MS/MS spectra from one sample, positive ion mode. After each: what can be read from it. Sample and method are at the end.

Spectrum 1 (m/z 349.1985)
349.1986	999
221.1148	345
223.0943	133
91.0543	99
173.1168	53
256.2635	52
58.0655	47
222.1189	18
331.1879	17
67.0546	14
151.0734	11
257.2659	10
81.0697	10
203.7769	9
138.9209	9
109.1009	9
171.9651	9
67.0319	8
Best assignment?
Ion C18H30NaO5+, likely [M+Na]+ of C18H30O5; structure open. Retention time: 308 s.
Assigned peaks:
67.0546: C5H7+
91.0543: C7H7+
173.1168: C9H17O3+
221.1148: C11H18NaO3+
223.0943: C10H16NaO4+
331.1879: C18H28NaO4+
349.1986: precursor

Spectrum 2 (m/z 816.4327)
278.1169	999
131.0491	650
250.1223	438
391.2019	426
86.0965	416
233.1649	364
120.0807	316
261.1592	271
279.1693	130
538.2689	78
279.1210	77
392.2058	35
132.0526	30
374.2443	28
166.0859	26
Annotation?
Ion C48H58N5O7+, likely [M+H]+ of C48H57N5O7; structure open. Likely class: Carboxylic acids and derivatives. Retention time: 393 s.
Ranked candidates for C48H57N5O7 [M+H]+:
CC(C)CC(NC(=O)C(Cc1ccccc1)NC(=O)C(CC(C)C)NC(=O)C(Cc1ccccc1)NC(=O)C=Cc1ccccc1)C(=O)NC(Cc1ccccc1)C(=O)O (in silico): 0.18
not listed: 0.82
Assigned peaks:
86.0965: C5H12N+
120.0807: C8H10N+
131.0491: C9H7O+
233.1649: C14H21N2O+
250.1223: C17H16NO+
261.1592: C15H21N2O2+
278.1169: C18H16NO2+
279.1693: C15H23N2O3+
391.2019: C24H27N2O3+
538.2689: C33H36N3O4+

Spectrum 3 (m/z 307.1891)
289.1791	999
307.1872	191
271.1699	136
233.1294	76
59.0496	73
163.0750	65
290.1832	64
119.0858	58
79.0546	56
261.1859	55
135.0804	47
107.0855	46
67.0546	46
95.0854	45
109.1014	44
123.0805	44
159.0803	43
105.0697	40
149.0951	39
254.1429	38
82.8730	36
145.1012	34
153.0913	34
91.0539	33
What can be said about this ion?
Best ion formula, uncertain: C18H27O4+. Retention time: 305 s.
Assigned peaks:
59.0496: C3H7O+
67.0546: C5H7+
79.0546: C6H7+
95.0854: C7H11+
107.0855: C8H11+
109.1014: C8H13+
119.0858: C9H11+
123.0805: C8H11O+
135.0804: C9H11O+
159.0803: C11H11O+
163.0750: C10H11O2+
261.1859: C17H25O2+
271.1699: C18H23O2+
289.1791: C18H25O3+
307.1872: precursor

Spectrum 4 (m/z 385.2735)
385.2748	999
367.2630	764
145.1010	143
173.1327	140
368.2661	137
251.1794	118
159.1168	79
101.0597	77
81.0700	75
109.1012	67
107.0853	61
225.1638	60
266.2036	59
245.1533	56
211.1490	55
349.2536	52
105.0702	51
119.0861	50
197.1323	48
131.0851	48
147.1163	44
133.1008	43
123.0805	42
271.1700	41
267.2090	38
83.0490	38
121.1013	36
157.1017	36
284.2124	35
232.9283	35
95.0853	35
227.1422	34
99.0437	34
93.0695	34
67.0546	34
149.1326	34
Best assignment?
Level 3: related to the [M+H-2H2O]+ ion of Muricholic acid, CC(CCC(=O)O)C1CCC2C3C(O)C(O)C4CC(O)CCC4(C)C3CCC12C, with +C (+12.0000 Da). That gives C25H37O3+. The scaffold is a hypothesis. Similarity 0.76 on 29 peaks. Retention time: 303 s.
Assigned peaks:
67.0546: C5H7+
81.0700: C6H9+
93.0695: C7H9+
95.0853: C7H11+
99.0437: C5H7O2+
101.0597: C5H9O2+
105.0702: C8H9+
107.0853: C8H11+
109.1012: C8H13+
119.0861: C9H11+
121.1013: C9H13+
123.0805: C8H11O+
131.0851: C10H11+
133.1008: C10H13+
145.1010: C11H13+
147.1163: C11H15+
149.1326: C11H17+
157.1017: C12H13+
159.1168: C12H15+
173.1327: C13H17+
197.1323: C15H17+
211.1490: C16H19+
225.1638: C17H21+
227.1422: C16H19O+
245.1533: C16H21O2+
349.2536: C25H33O+
367.2630: C25H35O2+
385.2748: precursor

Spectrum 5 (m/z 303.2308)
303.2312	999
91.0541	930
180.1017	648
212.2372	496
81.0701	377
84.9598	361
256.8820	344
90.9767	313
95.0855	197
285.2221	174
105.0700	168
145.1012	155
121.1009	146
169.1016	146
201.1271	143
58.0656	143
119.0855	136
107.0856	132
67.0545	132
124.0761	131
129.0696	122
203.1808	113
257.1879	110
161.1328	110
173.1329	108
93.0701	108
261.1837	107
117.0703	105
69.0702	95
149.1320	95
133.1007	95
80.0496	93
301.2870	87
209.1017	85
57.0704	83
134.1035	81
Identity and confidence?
The ion is C20H31O2+. Retention time: 374 s.
Assigned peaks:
57.0704: C4H9+
67.0545: C5H7+
69.0702: C5H9+
81.0701: C6H9+
91.0541: C7H7+
93.0701: C7H9+
95.0855: C7H11+
105.0700: C8H9+
107.0856: C8H11+
117.0703: C9H9+
119.0855: C9H11+
121.1009: C9H13+
129.0696: C10H9+
133.1007: C10H13+
145.1012: C11H13+
149.1320: C11H17+
161.1328: C12H17+
173.1329: C13H17+
201.1271: C14H17O+
261.1837: C17H25O2+
285.2221: C20H29O+
303.2312: precursor

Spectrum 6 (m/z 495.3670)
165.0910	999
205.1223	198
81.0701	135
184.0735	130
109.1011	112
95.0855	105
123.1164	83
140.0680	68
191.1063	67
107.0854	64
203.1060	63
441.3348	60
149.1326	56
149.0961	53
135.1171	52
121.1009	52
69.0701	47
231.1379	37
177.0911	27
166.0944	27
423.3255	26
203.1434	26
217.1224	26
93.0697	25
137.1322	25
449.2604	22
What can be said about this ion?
Ion C29H51O6+, likely [M+H]+ of C29H50O6; structure open. Retention time: 343 s.
Assigned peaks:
69.0701: C5H9+
81.0701: C6H9+
95.0855: C7H11+
107.0854: C8H11+
109.1011: C8H13+
121.1009: C9H13+
123.1164: C9H15+
135.1171: C10H15+
149.0961: C10H13O+
149.1326: C11H17+
165.0910: C10H13O2+
184.0735: C9H12O4+•
191.1063: C12H15O2+
203.1060: C13H15O2+
205.1223: C13H17O2+
441.3348: C29H45O3+

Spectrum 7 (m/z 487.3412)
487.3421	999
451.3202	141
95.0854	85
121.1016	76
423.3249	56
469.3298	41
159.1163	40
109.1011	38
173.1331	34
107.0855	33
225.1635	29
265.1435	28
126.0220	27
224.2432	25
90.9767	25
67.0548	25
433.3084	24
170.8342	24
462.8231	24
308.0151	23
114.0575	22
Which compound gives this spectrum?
The ion is C30H47O5+. Retention time: 339 s.
Assigned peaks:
67.0548: C5H7+
95.0854: C7H11+
107.0855: C8H11+
109.1011: C8H13+
121.1016: C9H13+
159.1163: C12H15+
173.1331: C13H17+
225.1635: C17H21+
265.1435: C15H21O4+
423.3249: C29H43O2+
433.3084: C30H41O2+
451.3202: C30H43O3+
469.3298: C30H45O4+
487.3421: precursor

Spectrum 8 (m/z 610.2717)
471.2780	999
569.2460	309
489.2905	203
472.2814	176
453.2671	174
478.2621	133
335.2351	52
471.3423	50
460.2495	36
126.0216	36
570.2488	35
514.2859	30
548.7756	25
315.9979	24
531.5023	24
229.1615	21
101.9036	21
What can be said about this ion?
Not annotated. Retention time: 302 s.

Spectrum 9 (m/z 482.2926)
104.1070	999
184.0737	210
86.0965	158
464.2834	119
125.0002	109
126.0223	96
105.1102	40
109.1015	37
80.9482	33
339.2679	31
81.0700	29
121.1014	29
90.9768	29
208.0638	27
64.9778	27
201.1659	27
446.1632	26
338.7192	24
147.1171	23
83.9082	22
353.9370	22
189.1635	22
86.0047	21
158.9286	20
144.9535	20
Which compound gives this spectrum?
Level 4: C26H44NO5S+. Retention time: 385 s.
Assigned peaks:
86.0965: C5H12N+
104.1070: C5H14NO+
126.0223: C2H8NO3S+
184.0737: C9H12O4+•
464.2834: C26H42NO4S+

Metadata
Source: Mus musculus
Acquired on: Q Exactive
Preparation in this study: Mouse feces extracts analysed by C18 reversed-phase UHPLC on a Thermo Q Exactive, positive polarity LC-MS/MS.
Medium: high-fat diet
Material: feces
Project: SEED - Fpr1
